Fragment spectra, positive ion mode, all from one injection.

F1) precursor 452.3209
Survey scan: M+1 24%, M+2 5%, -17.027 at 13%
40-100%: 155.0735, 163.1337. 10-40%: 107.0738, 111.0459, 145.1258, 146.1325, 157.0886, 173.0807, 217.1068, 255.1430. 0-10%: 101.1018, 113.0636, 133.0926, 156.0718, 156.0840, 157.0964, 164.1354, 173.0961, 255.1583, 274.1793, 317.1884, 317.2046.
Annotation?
The ion is C22H46NO8+. (p = 0.99). Retention time: 1.0 min. Collision energy 20.
Assigned peaks: 155.0735 C11H9N+• | 157.0886 C11H11N+• | 163.1337 C8H19O3+ | 173.0807 C8H13O4+ | 173.0961 C12H13O+ | 217.1068 C10H17O5+ | 255.1430 C10H23O7+

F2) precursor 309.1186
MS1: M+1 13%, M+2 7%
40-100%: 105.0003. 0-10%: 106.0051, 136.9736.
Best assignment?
No confident match or formula. Retention time: 1.3 min. Collision energy 20.

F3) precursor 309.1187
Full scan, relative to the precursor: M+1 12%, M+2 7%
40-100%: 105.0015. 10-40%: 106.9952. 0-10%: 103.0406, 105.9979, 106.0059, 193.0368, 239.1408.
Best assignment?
No confident match or formula. Retention time: 1.3 min. Collision energy 20.

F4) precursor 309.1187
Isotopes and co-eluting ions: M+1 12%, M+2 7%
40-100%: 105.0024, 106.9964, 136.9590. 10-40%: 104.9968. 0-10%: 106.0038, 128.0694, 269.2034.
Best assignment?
Not annotated. Retention time: 1.3 min. Collision energy 20.

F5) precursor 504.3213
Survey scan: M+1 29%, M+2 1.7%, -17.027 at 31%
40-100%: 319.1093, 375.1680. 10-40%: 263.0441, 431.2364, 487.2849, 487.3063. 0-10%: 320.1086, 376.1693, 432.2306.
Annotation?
Unassigned. Retention time: 1.8 min. Collision energy 20.

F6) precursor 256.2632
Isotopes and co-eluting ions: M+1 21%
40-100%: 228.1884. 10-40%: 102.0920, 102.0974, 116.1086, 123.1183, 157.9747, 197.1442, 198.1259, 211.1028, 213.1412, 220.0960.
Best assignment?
Unknown. Retention time: 2.4 min. Collision energy 20.

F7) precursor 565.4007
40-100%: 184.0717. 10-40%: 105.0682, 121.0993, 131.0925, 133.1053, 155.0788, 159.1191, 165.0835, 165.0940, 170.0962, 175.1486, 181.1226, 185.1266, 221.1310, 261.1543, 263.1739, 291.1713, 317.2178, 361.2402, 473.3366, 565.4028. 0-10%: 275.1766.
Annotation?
No annotation. Retention time: 2.5 min. Collision energy 20.

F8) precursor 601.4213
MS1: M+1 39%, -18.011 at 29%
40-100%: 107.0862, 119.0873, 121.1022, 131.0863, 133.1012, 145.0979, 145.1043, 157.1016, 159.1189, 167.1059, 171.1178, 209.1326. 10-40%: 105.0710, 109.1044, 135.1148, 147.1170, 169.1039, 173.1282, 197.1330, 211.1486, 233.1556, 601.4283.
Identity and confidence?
The ion is C40H57O4+. Likely class: Prenol lipids. (p = 1.00). Retention time: 2.6 min. Collision energy 20.
Assigned peaks: 105.0710 C8H9+ | 107.0862 C8H11+ | 121.1022 C9H13+ | 131.0863 C10H11+ | 133.1012 C10H13+ | 147.1170 C11H15+ | 157.1016 C12H13+ | 167.1059 C10H15O2+ | 171.1178 C13H15+ | 197.1330 C15H17+ | 209.1326 C16H17+ | 211.1486 C16H19+ | 601.4283 precursor

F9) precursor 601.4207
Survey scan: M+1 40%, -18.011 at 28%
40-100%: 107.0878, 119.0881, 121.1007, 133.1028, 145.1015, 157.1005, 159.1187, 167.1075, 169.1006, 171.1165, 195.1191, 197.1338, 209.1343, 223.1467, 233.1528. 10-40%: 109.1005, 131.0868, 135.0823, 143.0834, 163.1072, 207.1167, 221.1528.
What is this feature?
The ion is C40H57O4+. Likely class: Prenol lipids. (p = 1.00). Retention time: 2.6 min. Collision energy 20.
Assigned peaks: 109.1005 C8H13+ | 121.1007 C9H13+ | 145.1015 C11H13+ | 157.1005 C12H13+ | 167.1075 C10H15O2+ | 169.1006 C13H13+ | 171.1165 C13H15+ | 197.1338 C15H17+ | 207.1167 C16H15+ | 221.1528 C14H21O2+ | 223.1467 C17H19+ | 233.1528 C15H21O2+

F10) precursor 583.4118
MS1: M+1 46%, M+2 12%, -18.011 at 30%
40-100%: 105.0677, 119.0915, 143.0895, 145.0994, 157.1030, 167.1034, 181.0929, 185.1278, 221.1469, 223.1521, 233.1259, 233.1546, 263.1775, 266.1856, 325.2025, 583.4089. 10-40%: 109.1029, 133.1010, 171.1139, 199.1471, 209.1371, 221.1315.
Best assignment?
No annotation. Retention time: 2.6 min. Collision energy 20.

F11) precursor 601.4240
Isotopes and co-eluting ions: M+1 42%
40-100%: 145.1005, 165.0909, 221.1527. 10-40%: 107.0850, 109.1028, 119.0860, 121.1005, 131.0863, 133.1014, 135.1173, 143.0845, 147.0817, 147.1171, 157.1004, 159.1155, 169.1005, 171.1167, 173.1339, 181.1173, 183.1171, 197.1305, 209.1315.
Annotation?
The ion is C40H57O4+. Likely class: Prenol lipids. (p = 1.00). Retention time: 2.7 min. Collision energy 20.
Assigned peaks: 107.0850 C8H11+ | 119.0860 C9H11+ | 121.1005 C9H13+ | 131.0863 C10H11+ | 133.1014 C10H13+ | 135.1173 C10H15+ | 143.0845 C11H11+ | 145.1005 C11H13+ | 147.1171 C11H15+ | 157.1004 C12H13+ | 165.0909 C10H13O2+ | 169.1005 C13H13+ | 171.1167 C13H15+ | 183.1171 C14H15+ | 209.1315 C16H17+ | 221.1527 C14H21O2+

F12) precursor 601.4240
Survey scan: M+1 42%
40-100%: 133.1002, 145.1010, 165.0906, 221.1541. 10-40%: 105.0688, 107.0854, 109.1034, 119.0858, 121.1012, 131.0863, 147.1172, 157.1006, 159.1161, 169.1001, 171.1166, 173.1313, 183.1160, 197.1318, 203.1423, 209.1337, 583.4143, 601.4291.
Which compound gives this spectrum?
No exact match. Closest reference: Antheraxanthin, CC(C=CC=C(C)C=CC1=C(C)CC(O)CC1(C)C)=CC=CC=C(C)C=CC=C(C)C=CC12OC1(C)CC(O)CC2(C)C ([M+H]+ 585.4302), shifted by +15.9949 (+O). So [M+H]+ of C40H56O4. Reads as an extra oxygen (hydroxylated or oxidized form). The formula is firmer than the structure. Retention time: 2.7 min. Collision energy 20.
Assigned peaks: 105.0688 C8H9+ | 107.0854 C8H11+ | 119.0858 C9H11+ | 121.1012 C9H13+ | 131.0863 C10H11+ | 133.1002 C10H13+ | 145.1010 C11H13+ | 147.1172 C11H15+ | 157.1006 C12H13+ | 159.1161 C12H15+ | 165.0906 C10H13O2+ | 169.1001 C13H13+ | 171.1166 C13H15+ | 173.1313 C13H17+ | 183.1160 C14H15+ | 197.1318 C15H17+ | 203.1423 C14H19O+ | 209.1337 C16H17+ | 221.1541 C14H21O2+ | 601.4291 precursor

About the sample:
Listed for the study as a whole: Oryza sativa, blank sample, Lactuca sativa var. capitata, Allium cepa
Mass spectrometer: Waters Xevo G2 Q-Tof
Run details: growth med: soil (promix and vermiculite); cultivar: Hime tougan; organism: Benincasa hispida; tissue: leaf, stem
Project: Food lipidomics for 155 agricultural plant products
